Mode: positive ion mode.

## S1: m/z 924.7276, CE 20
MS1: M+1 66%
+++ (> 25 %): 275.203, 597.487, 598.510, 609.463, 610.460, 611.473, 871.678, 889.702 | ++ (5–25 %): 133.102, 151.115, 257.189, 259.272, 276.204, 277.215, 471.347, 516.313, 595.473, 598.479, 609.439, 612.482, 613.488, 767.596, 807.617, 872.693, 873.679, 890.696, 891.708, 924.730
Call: Composition C57H98NO8+; not identified further. Likely class: Glycerolipids. (p = 0.97). Elutes at 5.5 min.
Peak formulas, by exact mass: 133.102: C10H13+; 257.189: C18H25O+; 277.215: C18H29O2+; 471.347: C30H47O4+; 595.473: C39H63O4+; 597.487: C39H65O4+; 598.510: C43H66O+•; 609.463: C35H63NO7+•; 610.460: C39H62O5+•; 611.473: C35H65NO7+•; 612.482: C35H66NO7+; 871.678: C57H91O6+ loss of 2 H2O + NH3; 872.693: C53H94NO8+ loss of C4H4; 873.679: C56H91NO6+•; 890.696: C57H94O7+•; 924.730: C57H98NO8+ (precursor)

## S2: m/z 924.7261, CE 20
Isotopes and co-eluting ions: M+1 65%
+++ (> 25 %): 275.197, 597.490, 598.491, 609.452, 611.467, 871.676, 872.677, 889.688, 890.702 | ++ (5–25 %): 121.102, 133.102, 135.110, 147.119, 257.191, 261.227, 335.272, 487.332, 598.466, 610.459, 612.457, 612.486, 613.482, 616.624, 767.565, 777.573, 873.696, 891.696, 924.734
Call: Composition C57H98NO8+; not identified further. Likely class: Glycerolipids. (p = 0.97). Elutes at 5.5 min.
Peak formulas, by exact mass: 121.102: C9H13+; 257.191: C18H25O+; 335.272: C25H35+; 487.332: C29H45NO5+•; 597.490: C39H65O4+; 598.466: C34H64NO7+; 609.452: C39H61O5+; 610.459: C39H62O5+•; 611.467: C39H63O5+; 612.457: C35H64O8+•; 612.486: C35H66NO7+; 613.482: C39H65O5+; 872.677: C56H90NO6+ loss of CH8O2; 889.688: C57H93O7+ loss of H2O + NH3; 890.702: C57H94O7+•; 891.696: C56H93NO7+•; 924.734: C57H98NO8+ (precursor)

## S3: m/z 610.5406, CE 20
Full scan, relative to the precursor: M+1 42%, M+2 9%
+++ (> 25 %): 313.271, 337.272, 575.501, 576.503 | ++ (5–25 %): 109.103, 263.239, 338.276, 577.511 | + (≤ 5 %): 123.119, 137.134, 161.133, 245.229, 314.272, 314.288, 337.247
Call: [M+NH4]+ of DG 16:0_18:2, C37H68O5 (rule-based lipid annotation). Elutes at 5.3 min.
Peak formulas, by exact mass: 575.501: C37H67O4+ loss of H2O + NH3

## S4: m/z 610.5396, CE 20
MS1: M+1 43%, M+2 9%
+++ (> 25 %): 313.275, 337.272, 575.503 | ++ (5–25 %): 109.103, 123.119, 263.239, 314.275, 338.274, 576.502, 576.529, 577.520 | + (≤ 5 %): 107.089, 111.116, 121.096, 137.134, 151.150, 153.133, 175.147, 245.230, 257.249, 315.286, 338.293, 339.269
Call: Composition C37H72NO5+; not identified further. (p = 1.00). Elutes at 5.3 min.
Peak formulas, by exact mass: 257.249: C16H33O2+; 313.275: C19H37O3+; 337.272: C21H37O3+; 575.503: C37H67O4+ loss of H2O + NH3; 576.502: C36H66NO4+ loss of CH6O

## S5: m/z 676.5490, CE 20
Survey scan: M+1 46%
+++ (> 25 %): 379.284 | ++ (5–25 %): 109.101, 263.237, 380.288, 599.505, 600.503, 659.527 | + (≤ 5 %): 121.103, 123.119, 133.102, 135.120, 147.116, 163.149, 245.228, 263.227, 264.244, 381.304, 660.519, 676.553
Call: Ion formula probably C41H74NO6+. Elutes at 5.4 min.
Peak formulas, by exact mass: 109.101: C8H13+; 263.237: C18H31O+; 379.284: C23H39O4+; 599.505: C39H67O4+ loss of C2H7NO2; 659.527: C41H71O6+ loss of NH3; 676.553: C41H74NO6+ (precursor)

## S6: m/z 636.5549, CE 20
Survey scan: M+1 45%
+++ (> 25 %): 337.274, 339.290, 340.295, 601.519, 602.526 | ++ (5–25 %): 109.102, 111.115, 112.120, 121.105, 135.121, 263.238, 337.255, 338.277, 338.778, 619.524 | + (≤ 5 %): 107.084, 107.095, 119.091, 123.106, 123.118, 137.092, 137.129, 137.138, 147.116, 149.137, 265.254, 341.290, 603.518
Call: diacylglycerol; DG 18:1_18:2; C39H70O5; [M+NH4]+. Chain lengths come from the fragments; sn-positions and double-bond positions are open. Elutes at 5.3 min.
Peak formulas, by exact mass: 109.102: C8H13+; 263.238: C18H31O+; 337.274: C21H37O3+; 339.290: C21H39O3+; 601.519: C39H69O4+ loss of H2O + NH3; 602.526: C39H70O4+•

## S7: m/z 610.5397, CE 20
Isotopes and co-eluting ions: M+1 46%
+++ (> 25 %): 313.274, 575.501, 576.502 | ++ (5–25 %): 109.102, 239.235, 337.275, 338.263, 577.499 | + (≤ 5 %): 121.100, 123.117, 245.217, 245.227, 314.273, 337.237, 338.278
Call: Lipid: DG 16:0_18:2 (C37H68O5, [M+NH4]+). Elutes at 5.3 min.
Peak formulas, by exact mass: 109.102: C8H13+; 313.274: C19H37O3+; 337.275: C21H37O3+; 575.501: C37H67O4+ loss of H2O + NH3

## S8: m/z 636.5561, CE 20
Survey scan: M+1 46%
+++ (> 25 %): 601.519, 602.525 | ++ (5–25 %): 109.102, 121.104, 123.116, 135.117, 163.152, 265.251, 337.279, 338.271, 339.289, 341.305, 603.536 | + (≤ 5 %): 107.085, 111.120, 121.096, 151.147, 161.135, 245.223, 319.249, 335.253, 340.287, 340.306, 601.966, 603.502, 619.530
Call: C39H74NO5+; most likely C39H70O5 as [M+NH4]+. No structure assigned. (p = 0.97). Elutes at 5.4 min.
Peak formulas, by exact mass: 109.102: C8H13+; 123.116: C9H15+; 135.117: C10H15+; 319.249: C17H35O5+; 339.289: C21H39O3+; 341.305: C21H41O3+; 601.519: C39H69O4+ loss of H2O + NH3

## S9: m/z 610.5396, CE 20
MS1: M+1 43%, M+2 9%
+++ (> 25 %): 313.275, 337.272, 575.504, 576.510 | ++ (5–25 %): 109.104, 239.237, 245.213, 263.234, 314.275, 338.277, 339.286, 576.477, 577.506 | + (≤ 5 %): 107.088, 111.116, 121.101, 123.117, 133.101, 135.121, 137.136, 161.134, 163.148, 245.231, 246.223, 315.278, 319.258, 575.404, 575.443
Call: Fragments are those of a diacylglycerol. Mass fits DG 16:0_18:2, C37H68O5, as [M+NH4]+. Elutes at 5.3 min.
Peak formulas, by exact mass: 123.117: C9H15+; 239.237: C16H31O+; 313.275: C19H37O3+; 337.272: C21H37O3+; 575.504: C37H67O4+ loss of H2O + NH3; 577.506: C36H67NO4+•

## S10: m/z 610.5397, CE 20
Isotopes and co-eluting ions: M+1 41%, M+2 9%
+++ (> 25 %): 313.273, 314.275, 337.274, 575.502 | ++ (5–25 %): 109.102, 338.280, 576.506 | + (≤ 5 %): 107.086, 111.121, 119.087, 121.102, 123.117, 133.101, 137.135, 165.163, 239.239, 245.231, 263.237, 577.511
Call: Level 3: DG 16:0_18:2 | C37H68O5 | [M+NH4]+. Elutes at 5.3 min.
Peak formulas, by exact mass: 109.102: C8H13+; 121.102: C9H13+; 123.117: C9H15+; 263.237: C18H31O+; 313.273: C19H37O3+; 337.274: C21H37O3+; 575.502: C37H67O4+ loss of H2O + NH3

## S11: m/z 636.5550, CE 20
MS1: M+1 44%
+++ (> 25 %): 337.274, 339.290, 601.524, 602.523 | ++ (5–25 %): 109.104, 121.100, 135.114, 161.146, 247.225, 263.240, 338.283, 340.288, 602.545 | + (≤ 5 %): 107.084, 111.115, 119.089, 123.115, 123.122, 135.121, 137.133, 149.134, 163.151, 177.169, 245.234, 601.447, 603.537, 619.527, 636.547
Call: Fragments are those of a diacylglycerol. Mass fits DG 18:1_18:2, C39H70O5, as [M+NH4]+. Elutes at 5.4 min.
Peak formulas, by exact mass: 337.274: C21H37O3+; 338.283: C24H36N+; 339.290: C21H39O3+

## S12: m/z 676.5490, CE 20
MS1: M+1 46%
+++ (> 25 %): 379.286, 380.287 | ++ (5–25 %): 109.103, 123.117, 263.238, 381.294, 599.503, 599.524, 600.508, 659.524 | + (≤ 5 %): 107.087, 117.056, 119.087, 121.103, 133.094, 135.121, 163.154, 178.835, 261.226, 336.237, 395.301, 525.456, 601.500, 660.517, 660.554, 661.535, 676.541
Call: Ion formula probably C41H74NO6+. Elutes at 5.4 min.
Peak formulas, by exact mass: 123.117: C9H15+; 263.238: C18H31O+; 379.286: C23H39O4+; 599.503: C39H67O4+ loss of C2H7NO2; 599.524: C36H71O6+ loss of C5H3N; 659.524: C41H71O6+ loss of NH3

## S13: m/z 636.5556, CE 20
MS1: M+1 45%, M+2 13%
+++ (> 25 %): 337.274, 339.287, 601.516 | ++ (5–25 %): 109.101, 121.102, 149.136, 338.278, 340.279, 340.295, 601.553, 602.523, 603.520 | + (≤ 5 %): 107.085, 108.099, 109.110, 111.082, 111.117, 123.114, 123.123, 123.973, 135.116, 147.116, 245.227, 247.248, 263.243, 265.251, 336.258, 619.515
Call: [M+NH4]+ of DG 18:1_18:2, C39H70O5 (rule-based lipid annotation). Elutes at 5.4 min.
Peak formulas, by exact mass: 107.085: C8H11+; 109.101: C8H13+; 121.102: C9H13+; 245.227: C18H29+; 337.274: C21H37O3+; 601.516: C39H69O4+ loss of H2O + NH3

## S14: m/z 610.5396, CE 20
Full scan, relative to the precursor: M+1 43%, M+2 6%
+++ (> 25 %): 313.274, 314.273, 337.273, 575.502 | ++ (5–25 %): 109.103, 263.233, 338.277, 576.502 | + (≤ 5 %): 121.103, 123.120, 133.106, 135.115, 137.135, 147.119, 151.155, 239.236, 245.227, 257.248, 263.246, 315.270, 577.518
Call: Composition C37H72NO5+; not identified further. Likely class: Glycerolipids. (p = 1.00). Elutes at 5.2 min.
Peak formulas, by exact mass: 245.227: C18H29+; 313.274: C19H37O3+; 337.273: C21H37O3+; 575.502: C37H67O4+ loss of H2O + NH3; 576.502: C36H66NO4+ loss of CH6O

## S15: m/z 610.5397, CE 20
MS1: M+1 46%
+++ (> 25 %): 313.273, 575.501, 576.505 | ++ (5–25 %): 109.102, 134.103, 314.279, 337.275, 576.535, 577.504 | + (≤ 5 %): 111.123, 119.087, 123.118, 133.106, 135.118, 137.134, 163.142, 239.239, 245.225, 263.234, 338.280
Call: [M+NH4]+ of DG 16:0_18:2, C37H68O5 (rule-based lipid annotation). Elutes at 5.3 min.
Peak formulas, by exact mass: 109.102: C8H13+; 313.273: C19H37O3+; 337.275: C21H37O3+; 575.501: C37H67O4+ loss of H2O + NH3; 577.504: C36H67NO4+•

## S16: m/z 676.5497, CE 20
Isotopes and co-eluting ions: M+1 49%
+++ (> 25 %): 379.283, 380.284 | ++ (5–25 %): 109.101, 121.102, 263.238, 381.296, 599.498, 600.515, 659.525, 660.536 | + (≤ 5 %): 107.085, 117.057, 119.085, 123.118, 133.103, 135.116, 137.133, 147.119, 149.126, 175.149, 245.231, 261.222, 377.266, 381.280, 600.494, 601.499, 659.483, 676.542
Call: Ion formula probably C41H74NO6+. Elutes at 5.4 min.
Peak formulas, by exact mass: 107.085: C8H11+; 109.101: C8H13+; 121.102: C9H13+; 135.116: C10H15+; 261.222: C18H29O+; 263.238: C18H31O+; 379.283: C23H39O4+; 659.525: C41H71O6+ loss of NH3

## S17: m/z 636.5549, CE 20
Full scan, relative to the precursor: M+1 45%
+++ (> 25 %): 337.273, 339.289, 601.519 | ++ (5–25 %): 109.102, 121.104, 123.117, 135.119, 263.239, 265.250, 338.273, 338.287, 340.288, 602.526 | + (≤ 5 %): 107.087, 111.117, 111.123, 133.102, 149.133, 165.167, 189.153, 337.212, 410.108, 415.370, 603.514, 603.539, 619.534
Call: [M+NH4]+ of DG 18:1_18:2, C39H70O5 (rule-based lipid annotation). Double-bond positions are not determined. Elutes at 5.3 min.
Peak formulas, by exact mass: 109.102: C8H13+; 123.117: C9H15+; 263.239: C18H31O+; 337.273: C21H37O3+; 339.289: C21H39O3+; 601.519: C39H69O4+ loss of H2O + NH3

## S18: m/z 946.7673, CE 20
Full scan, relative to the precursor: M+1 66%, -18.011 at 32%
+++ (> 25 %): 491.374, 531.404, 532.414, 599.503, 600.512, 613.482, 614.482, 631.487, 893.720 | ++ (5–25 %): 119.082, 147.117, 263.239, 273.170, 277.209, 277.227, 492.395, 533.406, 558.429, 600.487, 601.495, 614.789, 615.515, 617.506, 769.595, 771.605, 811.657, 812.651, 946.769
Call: Tentative: TG 54:5;O3 (C57H100O9, [M+NH4]+). Class: triacylglycerol. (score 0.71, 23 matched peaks). Elutes at 5.3 min.
Peak formulas, by exact mass: 491.374: C30H51O5+; 531.404: C33H55O5+; 532.414: C33H56O5+•; 533.406: C29H57O8+; 599.503: C39H67O4+; 600.512: C39H68O4+•; 613.482: C39H65O5+; 946.769: C57H104NO9+ (precursor)

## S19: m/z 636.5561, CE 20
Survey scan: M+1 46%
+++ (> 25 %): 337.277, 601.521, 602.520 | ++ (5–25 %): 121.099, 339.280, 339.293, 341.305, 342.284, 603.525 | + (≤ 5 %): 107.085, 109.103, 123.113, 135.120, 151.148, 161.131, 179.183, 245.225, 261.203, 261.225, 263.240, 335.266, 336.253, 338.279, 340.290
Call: Composition C39H74NO5+; not identified further. Likely class: Glycerolipids. (p = 1.00). Elutes at 5.5 min.
Peak formulas, by exact mass: 245.225: C18H29+; 337.277: C24H35N+•; 339.293: C24H37N+•; 341.305: C21H41O3+; 601.521: C39H69O4+ loss of H2O + NH3

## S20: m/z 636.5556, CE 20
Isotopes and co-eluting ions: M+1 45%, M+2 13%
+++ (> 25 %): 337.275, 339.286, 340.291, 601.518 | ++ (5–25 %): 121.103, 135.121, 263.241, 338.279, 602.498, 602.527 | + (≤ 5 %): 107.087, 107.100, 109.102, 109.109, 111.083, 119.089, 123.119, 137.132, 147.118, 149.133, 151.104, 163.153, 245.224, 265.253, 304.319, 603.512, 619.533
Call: DG 18:1_18:2, C39H70O5, [M+NH4]+; diacylglycerol by its class-specific fragments. Elutes at 5.3 min.
Peak formulas, by exact mass: 149.133: C11H17+; 337.275: C21H37O3+; 601.518: C39H69O4+ loss of H2O + NH3; 602.527: C39H70O4+•; 619.533: C39H71O5+ loss of NH3

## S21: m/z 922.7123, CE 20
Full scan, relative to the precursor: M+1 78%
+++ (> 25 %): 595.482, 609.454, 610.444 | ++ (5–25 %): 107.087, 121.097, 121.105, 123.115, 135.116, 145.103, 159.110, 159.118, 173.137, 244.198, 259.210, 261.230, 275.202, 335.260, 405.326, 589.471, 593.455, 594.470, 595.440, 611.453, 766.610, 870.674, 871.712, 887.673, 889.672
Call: Composition C57H96NO8+; not identified further. Likely class: Glycerolipids. (p = 0.99). Elutes at 5.2 min.
Peak formulas, by exact mass: 135.116: C10H15+; 275.202: C18H27O2+; 335.260: C21H35O3+; 593.455: C39H61O4+; 594.470: C35H64NO6+; 595.482: C35H65NO6+•; 609.454: C39H61O5+; 611.453: C35H63O8+; 870.674: C57H90O6+•; 887.673: C57H91O7+ loss of H2O + NH3

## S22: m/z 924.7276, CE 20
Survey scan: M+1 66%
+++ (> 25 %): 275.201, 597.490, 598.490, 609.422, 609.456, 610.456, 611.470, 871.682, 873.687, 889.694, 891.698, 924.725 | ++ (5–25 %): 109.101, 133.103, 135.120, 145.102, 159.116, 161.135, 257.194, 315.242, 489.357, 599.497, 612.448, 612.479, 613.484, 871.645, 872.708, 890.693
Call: Composition C57H98NO8+; not identified further. Likely class: Glycerolipids. (p = 0.97). Elutes at 5.4 min.
Peak formulas, by exact mass: 109.101: C8H13+; 145.102: C11H13+; 275.201: C18H27O2+; 489.357: C30H49O5+; 597.490: C39H65O4+; 609.422: C34H59NO8+•; 610.456: C39H62O5+•; 611.470: C39H63O5+; 612.448: C34H62NO8+; 613.484: C39H65O5+; 871.682: C57H91O6+ loss of 2 H2O + NH3; 873.687: C56H91NO6+•; 889.694: C57H93O7+ loss of H2O + NH3; 891.698: C56H93NO7+•; 924.725: C57H98NO8+ (precursor)

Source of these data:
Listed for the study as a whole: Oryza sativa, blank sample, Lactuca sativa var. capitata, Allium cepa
Mass spectrometer: Waters Xevo G2 Q-Tof
Run details: cultivar: Masshokutou; tissue: seed; biomaterial provider: NARO Genebank; bio material: MAFF:JP27603; organism: Glycine max
Data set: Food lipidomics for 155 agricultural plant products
